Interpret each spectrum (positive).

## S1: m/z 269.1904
{"masses": [145.1016,147.1149,157.1015,173.1337,195.1162,199.1113,199.1493,209.1305,211.1461,213.1259,227.1422,241.1941,251.1769,269.1886], "heights": [3,4,4,2,3,3,2,5,3,11,8,4,4,100], "ion": ["C11H13+","C11H15+","C12H13+","C13H17+ (C6H8O lost)","C15H15+ (C4H10O lost)","C14H15O+ (C5H10 lost)","C15H19+ (C4H6O lost)","C16H17+ (C3H8O lost)","C16H19+ (C3H6O lost)","C15H17O+ (C4H8 lost)","C16H19O+ (C3H6 lost)","C18H25+ (CO lost)","C19H23+ (H2O lost)","C19H25O+ (precursor)"]}
ID: Composition C19H25O+; not identified further. Estimated probability 0.94. RT 5.3 min.

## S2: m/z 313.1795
{"masses": [159.0798,163.1077,171.0785,173.0989,213.1247,253.1588,255.1357,267.1709,269.1624,269.1830,295.1669,296.1725,297.1802,313.1778], "heights": [15,24,19,32,13,15,12,22,13,12,64,14,25,100], "ion": ["C11H11O+","","C12H11O+","","C15H17O+","C18H21O+ (C2H4O2 lost)","C17H19O2+ (C3H6O lost)","C19H23O+ (CH2O2 lost)","","","C20H23O2+ (H2O lost)","","","C20H25O3+ (precursor)"]}
ID: Composition C20H25O3+; not identified further. Possibly formed in the source. Estimated probability 0.95. RT 5.8 min.

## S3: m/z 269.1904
{"masses": [123.0801,147.1166,157.1034,159.1161,185.1313,195.1155,199.1107,209.1284,211.1477,213.1259,227.1425,241.1962,251.1778,269.1884], "heights": [3,4,3,3,3,3,3,3,3,12,8,3,6,100], "ion": ["C8H11O+","C11H15+","","C12H15+","C14H17+ (C5H8O lost)","C15H15+ (C4H10O lost)","C14H15O+ (C5H10 lost)","","C16H19+ (C3H6O lost)","C15H17O+ (C4H8 lost)","C16H19O+ (C3H6 lost)","C18H25+ (CO lost)","C19H23+ (H2O lost)","C19H25O+ (precursor)"]}
ID: Composition C19H25O+; not identified further. Estimated probability 0.94. RT 5.6 min.

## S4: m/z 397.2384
{"masses": [83.0499,95.0491,173.0953,185.0949,213.1266,233.1152,237.1256,241.1569,255.1362,269.1884,279.1725,297.1830,301.1774,397.2351], "heights": [100,22,22,47,21,23,20,29,41,89,40,87,65,98], "ion": ["C5H7O+","C6H7O+","C12H13O+","C13H13O+","C15H17O+","C14H17O3+","C17H17O+","C17H21O+","C17H19O2+","C19H25O+","C20H23O+","C20H25O2+","C19H25O3+ (C6H8O lost)","C25H33O4+ (precursor)"]}
ID: Composition C25H33O4+; not identified further. Estimated probability 1.00. RT 5.6 min.

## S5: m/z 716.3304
{"masses": [105.0332,249.1630,267.1719,277.1563,285.1822,295.1679,296.1714,313.1780,337.1767,355.1870,397.1979,417.1989,519.2365,579.2618], "heights": [75,30,42,75,25,100,20,21,35,29,23,21,31,21], "ion": ["C7H5O+","C19H21+","C19H23O+","C20H21O+","C19H25O2+","C20H23O2+","","C20H25O3+","C22H25O3+","C22H27O4+","C24H29O5+","","","C33H39O9+"]}
ID: Composition C37H50NO13+; not identified further. Estimated probability 1.00. RT 5.4 min.

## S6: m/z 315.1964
{"masses": [123.0455,137.0585,137.0953,157.1019,159.0797,161.0962,173.0958,177.0907,219.1366,227.1463,269.1915,270.1898,279.1715,297.1837], "heights": [17,17,25,17,41,19,45,19,24,22,27,19,29,100], "ion": ["C7H7O2+","C8H9O2+","C9H13O+","C12H13+","C11H11O+","C11H13O+","C12H13O+","C11H13O2+","C14H19O2+ (C6H8O lost)","","C19H25O+ (CH2O2 lost)","","C20H23O+ (2 H2O lost)","C20H25O2+ (H2O lost)"]}
ID: Composition C20H27O3+; not identified further. Estimated probability 0.99. RT 5.7 min.

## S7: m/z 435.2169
{"masses": [105.0331,211.1438,229.1207,243.1352,249.1633,257.1139,267.1735,277.1550,295.1657,296.1740,313.1774,314.1839,337.1778,435.2160], "heights": [43,14,32,13,33,15,33,32,100,13,99,14,47,33], "ion": ["C7H5O+","","C15H17O2+","C16H19O2+","C19H21+","C16H17O3+","C19H23O+","C20H21O+","C20H23O2+","","C20H25O3+","","C22H25O3+ (C5H6O2 lost)","C27H31O5+ (precursor)"]}
ID: Composition C27H31O5+; not identified further. Estimated probability 0.95. RT 5.8 min.

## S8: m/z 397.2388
{"masses": [83.0499,95.0501,173.0961,185.0948,209.1310,213.1263,233.1162,241.1567,255.1358,269.1878,279.1729,297.1826,301.1782,397.2351], "heights": [100,21,24,46,21,23,25,27,43,95,37,89,65,100], "ion": ["C5H7O+","C6H7O+","C12H13O+","C13H13O+","C16H17+","C15H17O+","C14H17O3+","C17H21O+","C17H19O2+","C19H25O+","C20H23O+","C20H25O2+","C19H25O3+ (C6H8O lost)","C25H33O4+ (precursor)"]}
ID: Composition C25H33O4+; not identified further. Estimated probability 1.00. RT 5.3 min.

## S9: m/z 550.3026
{"masses": [241.1202,255.1369,265.1571,283.1676,291.1205,301.1775,311.1614,329.1726,371.1820,431.2052,432.2064,471.2339,473.2516,474.2548], "heights": [16,17,12,45,16,17,60,45,13,100,28,12,74,21], "ion": ["C16H17O2+","C17H19O2+","C19H21O+","C19H23O2+","C16H19O5+","C19H25O3+","C20H23O3+","C20H25O4+","C22H27O5+","C24H31O7+","","C27H35O7+ (C2H9NO2 lost)","C27H37O7+ (C2H7NO2 lost)",""]}
ID: Ion C29H44NO9+, likely [M+NH4]+ of C29H40O9; structure open. Estimated probability 1.00. RT 5.3 min.

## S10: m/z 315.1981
{"masses": [109.1005,137.0960,159.0797,161.0956,173.0953,177.0903,201.1263,213.1258,219.1361,269.1882,279.1739,297.1835,298.1861,315.1946], "heights": [20,21,40,29,37,20,21,23,23,37,21,91,21,100], "ion": ["C8H13+","C9H13O+","C11H11O+","C11H13O+","C12H13O+","C11H13O2+","C14H17O+","C15H17O+","C14H19O2+ (C6H8O lost)","C19H25O+ (CH2O2 lost)","C20H23O+ (2 H2O lost)","C20H25O2+ (H2O lost)","","C20H27O3+ (precursor)"]}
ID: Composition C20H27O3+; not identified further. Estimated probability 1.00. RT 5.6 min.

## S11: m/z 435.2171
{"masses": [105.0335,225.1267,229.1222,249.1608,253.1235,257.1160,267.1729,277.1588,295.1665,296.1699,313.1787,314.1803,337.1733,435.2158], "heights": [50,24,26,45,12,31,48,28,95,18,100,26,47,37], "ion": ["C7H5O+","C16H17O+","C15H17O2+","C19H21+","C17H17O2+","C16H17O3+","C19H23O+","C20H21O+","C20H23O2+","","C20H25O3+","","","C27H31O5+ (precursor)"]}
ID: Composition C27H31O5+; not identified further. Estimated probability 0.95. RT 5.8 min.

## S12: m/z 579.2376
{"masses": [105.0349,157.0613,291.1722,295.1654,323.1242,335.1586,336.1626,457.1969,458.1988,579.2353], "heights": [3,4,5,3,6,29,7,57,16,100], "ion": ["C7H5O+","C9H10NaO+","","","","C20H24NaO3+","","","","C34H36NaO7+ (precursor)"]}
ID: Ion C34H36NaO7+, likely [M+Na]+ of C34H36O7; structure open. Likely class: Prenol lipids. Estimated probability 0.95. RT 5.8 min.
Structure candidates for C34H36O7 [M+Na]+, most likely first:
Scabronine C, CC(C)C1=C2C3CC(OC(=O)c4ccccc4)C(COC(=O)c4ccccc4)=CC(=O)C3(C)CCC2(C(=O)O)CC1 14%
Ingenol 3,20-dibenzoate, CC1=CC23C(=O)C(C=C(COC(=O)c4ccccc4)C(O)C2(O)C1OC(=O)c1ccccc1)C1C(CC3C)C1(C)C 10%
not listed 76%

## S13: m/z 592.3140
{"masses": [83.0499,161.0956,229.1576,267.1726,277.1562,285.1811,295.1665,313.1774,355.1877,373.1970,475.2302,476.2368,515.2611,516.2661], "heights": [50,20,13,47,14,25,60,61,16,18,82,22,100,31], "ion": ["C5H7O+","C11H13O+","C16H21O+","C19H23O+","C20H21O+","C19H25O2+","C20H23O2+","C20H25O3+","C22H27O4+","C22H29O5+","C26H35O8+","C29H34NO5+","C29H39O8+ (C2H7NO2 lost)",""]}
ID: Composition C31H46NO10+; not identified further. Estimated probability 0.99. RT 5.7 min.

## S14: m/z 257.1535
{"masses": [105.0688,123.0785,133.0998,133.1255,161.0997,181.1175,197.0963,201.0917,211.1496,215.1033,229.1162,229.1527,239.1427,257.1508], "heights": [34,5,59,11,7,6,9,5,10,12,5,9,26,100], "ion": ["C8H9+","C8H11O+","C10H13+","","","","C14H13O+ (C3H8O lost)","C13H13O2+ (C4H8 lost)","C16H19+ (CH2O2 lost)","","","","C17H19O+ (H2O lost)","C17H21O2+ (precursor)"]}
ID: Composition C17H21O2+; not identified further. Estimated probability 0.95. RT 5.5 min.
Structure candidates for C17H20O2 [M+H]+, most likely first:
[4-[(4-propan-2-ylphenyl)methoxy]phenyl]methanol, CC(C)c1ccc(COc2ccc(CO)cc2)cc1 9%
1-methoxy-4-[(4-propan-2-ylphenyl)methoxy]benzene, COc1ccc(OCc2ccc(C(C)C)cc2)cc1 4%
not listed 87%

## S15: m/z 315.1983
{"masses": [109.1005,137.0950,159.0796,161.0946,173.0951,201.1257,209.1312,213.1263,219.1367,269.1884,279.1731,297.1835,298.1872,315.1940], "heights": [17,21,37,23,35,21,17,21,22,35,19,88,20,100], "ion": ["C8H13+","C9H13O+","C11H11O+","C11H13O+","C12H13O+","C14H17O+","C16H17+","C15H17O+","C14H19O2+ (C6H8O lost)","C19H25O+ (CH2O2 lost)","C20H23O+ (2 H2O lost)","C20H25O2+ (H2O lost)","","C20H27O3+ (precursor)"]}
ID: Composition C20H27O3+; not identified further. Estimated probability 1.00. RT 5.5 min.

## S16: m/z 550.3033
{"masses": [241.1220,255.1351,283.1668,291.1210,301.1798,311.1626,312.1634,329.1736,330.1767,371.1824,431.2045,432.2074,473.2515,474.2545], "heights": [15,17,47,18,17,58,12,45,11,11,100,24,79,23], "ion": ["C16H17O2+","C17H19O2+","C19H23O2+","C16H19O5+","C19H25O3+","C20H23O3+","","C20H25O4+","","C22H27O5+","C24H31O7+","","C27H37O7+ (C2H7NO2 lost)",""]}
ID: Ion C29H44NO9+, likely [M+NH4]+ of C29H40O9; structure open. Likely class: Prenol lipids. Estimated probability 1.00. RT 5.3 min.

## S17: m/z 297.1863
{"masses": [159.0795,161.0958,173.0956,201.0894,209.1315,213.1255,215.1059,227.1055,227.1418,241.1207,255.1364,269.1881,279.1732,297.1837], "heights": [18,15,15,16,10,15,12,11,10,16,12,19,18,100], "ion": ["C11H11O+","C11H13O+","C12H13O+","C13H13O2+ (C7H12 lost)","C16H17+ (C4H8O2 lost)","C15H17O+ (C5H8O lost)","C14H15O2+ (C6H10 lost)","C15H15O2+ (C5H10 lost)","C16H19O+ (C4H6O lost)","C16H17O2+ (C4H8 lost)","C17H19O2+ (C3H6 lost)","C19H25O+ (CO lost)","C20H23O+ (H2O lost)","C20H25O2+ (precursor)"]}
ID: Composition C20H25O2+; not identified further. Estimated probability 0.96. RT 5.6 min.

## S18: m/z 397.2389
{"masses": [83.0500,95.0492,173.0948,185.0949,213.1256,233.1160,237.1254,241.1576,255.1362,269.1882,279.1719,297.1829,301.1778,397.2347], "heights": [100,19,23,46,19,23,20,25,38,81,32,79,60,89], "ion": ["C5H7O+","C6H7O+","C12H13O+","C13H13O+","C15H17O+","C14H17O3+","C17H17O+","C17H21O+","C17H19O2+","C19H25O+","C20H23O+","C20H25O2+","C19H25O3+ (C6H8O lost)","C25H33O4+ (precursor)"]}
ID: Composition C25H33O4+; not identified further. Estimated probability 1.00. RT 5.6 min.

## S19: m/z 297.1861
{"masses": [159.0797,161.0952,173.0954,201.0900,209.1313,213.1260,227.1409,237.1258,239.1410,241.1204,255.1376,269.1883,279.1724,297.1840], "heights": [17,11,12,11,10,13,10,8,9,13,12,17,16,100], "ion": ["C11H11O+","C11H13O+","C12H13O+","C13H13O2+ (C7H12 lost)","C16H17+ (C4H8O2 lost)","C15H17O+ (C5H8O lost)","C16H19O+ (C4H6O lost)","C17H17O+ (C3H8O lost)","C17H19O+ (C3H6O lost)","C16H17O2+ (C4H8 lost)","C17H19O2+ (C3H6 lost)","C19H25O+ (CO lost)","C20H23O+ (H2O lost)","C20H25O2+ (precursor)"]}
ID: Composition C20H25O2+; not identified further. Estimated probability 0.96. RT 5.6 min.

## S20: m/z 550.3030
{"masses": [241.1201,255.1375,283.1670,291.1198,301.1765,311.1616,312.1639,329.1736,371.1827,431.2030,432.2064,471.2322,473.2517,474.2536], "heights": [15,14,36,13,14,64,14,49,12,100,29,10,77,19], "ion": ["C16H17O2+","C17H19O2+","C19H23O2+","C16H19O5+","C19H25O3+","C20H23O3+","","C20H25O4+","C22H27O5+","C24H31O7+","","C27H35O7+ (C2H9NO2 lost)","C27H37O7+ (C2H7NO2 lost)",""]}
ID: Ion C29H44NO9+, likely [M+NH4]+ of C29H40O9; structure open. Estimated probability 1.00. RT 5.4 min.

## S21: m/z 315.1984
{"masses": [137.0952,159.0800,161.0950,173.0959,177.0904,201.1265,213.1260,219.1364,227.1420,269.1883,279.1731,297.1840,298.1869,315.1948], "heights": [13,24,18,23,12,13,15,18,13,26,14,71,15,100], "ion": ["C9H13O+","C11H11O+","C11H13O+","C12H13O+","C11H13O2+","C14H17O+","C15H17O+","C14H19O2+ (C6H8O lost)","C16H19O+ (C4H8O2 lost)","C19H25O+ (CH2O2 lost)","C20H23O+ (2 H2O lost)","C20H25O2+ (H2O lost)","","C20H27O3+ (precursor)"]}
ID: Composition C20H27O3+; not identified further. Estimated probability 1.00. RT 5.5 min.

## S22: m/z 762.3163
{"masses": [105.0333,106.0287,124.0388,249.1621,267.1726,277.1574,295.1676,337.1785,400.1891,418.2010,530.2527,582.2477,702.2883,762.3096], "heights": [70,28,87,22,37,59,59,17,16,16,20,22,21,100], "ion": ["C7H5O+","C6H4NO+","C6H6NO2+","C19H21+","C19H23O+","C20H21O+","C20H23O2+","C22H25O3+","C26H26NO3+","","","C35H36NO7+","C39H44NO11+ (C2H4O2 lost)","C41H48NO13+ (precursor)"]}
ID: Ion C41H48NO13+, likely [M+H]+ of C41H47NO13; structure open. Estimated probability 0.92. RT 5.6 min.

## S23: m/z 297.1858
{"masses": [159.0794,161.0945,173.0950,199.1105,201.0895,209.1301,213.1256,215.1054,227.1402,241.1210,255.1364,269.1880,279.1728,297.1834], "heights": [20,14,15,9,14,9,14,11,11,16,14,17,18,100], "ion": ["C11H11O+","C11H13O+","C12H13O+","C14H15O+ (C6H10O lost)","C13H13O2+ (C7H12 lost)","C16H17+ (C4H8O2 lost)","C15H17O+ (C5H8O lost)","C14H15O2+ (C6H10 lost)","C16H19O+ (C4H6O lost)","C16H17O2+ (C4H8 lost)","C17H19O2+ (C3H6 lost)","C19H25O+ (CO lost)","C20H23O+ (H2O lost)","C20H25O2+ (precursor)"]}
ID: Composition C20H25O2+; not identified further. Estimated probability 0.96. RT 5.3 min.

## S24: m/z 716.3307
{"masses": [105.0332,249.1629,267.1732,277.1566,285.1835,295.1671,313.1777,337.1777,355.1864,397.1989,417.2036,459.2146,519.2361,579.2555], "heights": [68,25,47,80,23,100,26,45,33,25,22,25,30,23], "ion": ["C7H5O+","C19H21+","C19H23O+","C20H21O+","C19H25O2+","C20H23O2+","C20H25O3+","C22H25O3+","C22H27O4+","C24H29O5+","C27H29O4+","C29H31O5+","","C33H39O9+"]}
ID: Ion C37H50NO13+, likely [M+NH4]+ of C37H46O13; structure open. Estimated probability 0.99. RT 5.7 min.

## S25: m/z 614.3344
{"masses": [105.0331,173.0947,191.1048,251.1793,269.1879,279.1715,287.1992,297.1829,298.1872,315.1933,316.1959,357.2038,437.2298,497.2495], "heights": [31,13,24,11,49,28,21,100,19,92,21,11,18,35], "ion": ["C7H5O+","C12H13O+","C12H15O2+","C19H23+","C19H25O+","C20H23O+","C19H27O2+","C20H25O2+","","C20H27O3+","","C22H29O4+","C27H33O5+","C29H37O7+"]}
ID: Ion C34H48NO9+, likely [M+NH4]+ of C34H44O9; structure open. Estimated probability 0.95. RT 5.5 min.

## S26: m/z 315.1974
{"masses": [137.0952,159.0796,161.0953,173.0948,177.0895,201.1259,209.1311,213.1267,219.1360,269.1889,279.1722,297.1838,298.1868,315.1942], "heights": [14,29,20,28,16,16,13,17,19,30,18,80,19,100], "ion": ["C9H13O+","C11H11O+","C11H13O+","C12H13O+","C11H13O2+","C14H17O+","C16H17+","C15H17O+","C14H19O2+ (C6H8O lost)","C19H25O+ (CH2O2 lost)","C20H23O+ (2 H2O lost)","C20H25O2+ (H2O lost)","","C20H27O3+ (precursor)"]}
ID: Composition C20H27O3+; not identified further. Estimated probability 1.00. RT 5.3 min.

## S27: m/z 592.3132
{"masses": [83.0495,161.0955,267.1717,277.1544,285.1843,295.1668,313.1773,355.1873,373.1979,415.2111,475.2316,476.2321,515.2623,516.2659], "heights": [55,23,51,16,30,61,67,19,19,16,100,31,96,26], "ion": ["C5H7O+","C11H13O+","C19H23O+","","C19H25O2+","C20H23O2+","C20H25O3+","C22H27O4+","C22H29O5+","C24H31O6+","C26H35O8+","","C29H39O8+ (C2H7NO2 lost)",""]}
ID: Ion C31H46NO10+, likely [M+NH4]+ of C31H42O10; structure open. Estimated probability 0.99. RT 5.8 min.

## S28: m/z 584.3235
{"masses": [131.0480,197.1329,263.1800,281.1880,282.1918,299.1992,300.2039,317.2085,341.2069,359.2208,447.2514,489.2612,490.2623,507.2709], "heights": [45,7,6,82,21,100,21,6,28,19,10,27,9,11], "ion": ["C9H7O+","C15H17+","C20H23+","C20H25O+","","C20H27O2+","","C20H29O3+","C22H29O3+","C22H31O4+","C29H35O4+","C31H37O5+ (C2H9NO3 lost)","","C31H39O6+ (C2H7NO2 lost)"]}
ID: Ion C33H46NO8+, likely [M+NH4]+ of C33H42O8; structure open. Estimated probability 0.97. RT 5.4 min.

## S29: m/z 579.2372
{"masses": [157.0617,267.1717,291.1701,295.1683,323.1255,335.1599,336.1656,457.1969,458.2013,579.2338], "heights": [3,3,4,4,4,22,5,58,14,100], "ion": ["C9H10NaO+","","","","","","","","","C34H36NaO7+ (precursor)"]}
ID: Ion C34H36NaO7+, likely [M+Na]+ of C34H36O7; structure open. Likely class: Prenol lipids. Estimated probability 0.95. RT 5.8 min.
Structure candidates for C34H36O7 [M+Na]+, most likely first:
Scabronine C, CC(C)C1=C2C3CC(OC(=O)c4ccccc4)C(COC(=O)c4ccccc4)=CC(=O)C3(C)CCC2(C(=O)O)CC1 14%
Ingenol 3,20-dibenzoate, CC1=CC23C(=O)C(C=C(COC(=O)c4ccccc4)C(O)C2(O)C1OC(=O)c1ccccc1)C1C(CC3C)C1(C)C 10%
not listed 76%

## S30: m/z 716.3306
{"masses": [105.0336,249.1616,267.1725,277.1570,285.1836,295.1675,313.1781,337.1780,355.1889,397.1995,417.2040,459.2163,519.2356,579.2589], "heights": [80,27,49,75,24,100,28,43,31,24,26,27,35,22], "ion": ["C7H5O+","C19H21+","C19H23O+","C20H21O+","C19H25O2+","C20H23O2+","C20H25O3+","C22H25O3+","C22H27O4+","C24H29O5+","C27H29O4+","","C31H35O7+","C33H39O9+"]}
ID: Ion C37H50NO13+, likely [M+NH4]+ of C37H46O13; structure open. Estimated probability 0.99. RT 5.7 min.

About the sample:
Sample origin: Euphorbia peplus
Mass spectrometer: Maxis II q-TOF
Study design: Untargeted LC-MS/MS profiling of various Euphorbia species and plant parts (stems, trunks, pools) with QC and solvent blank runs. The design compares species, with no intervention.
Preparation in this study: Plant extracts analysed on a Maxis II q-TOF with MS2 acquisition; solvent blanks and pooled QC injections interspersed.
Title: Various plant parts
Keywords: Euphorbia, LC-MS
Repository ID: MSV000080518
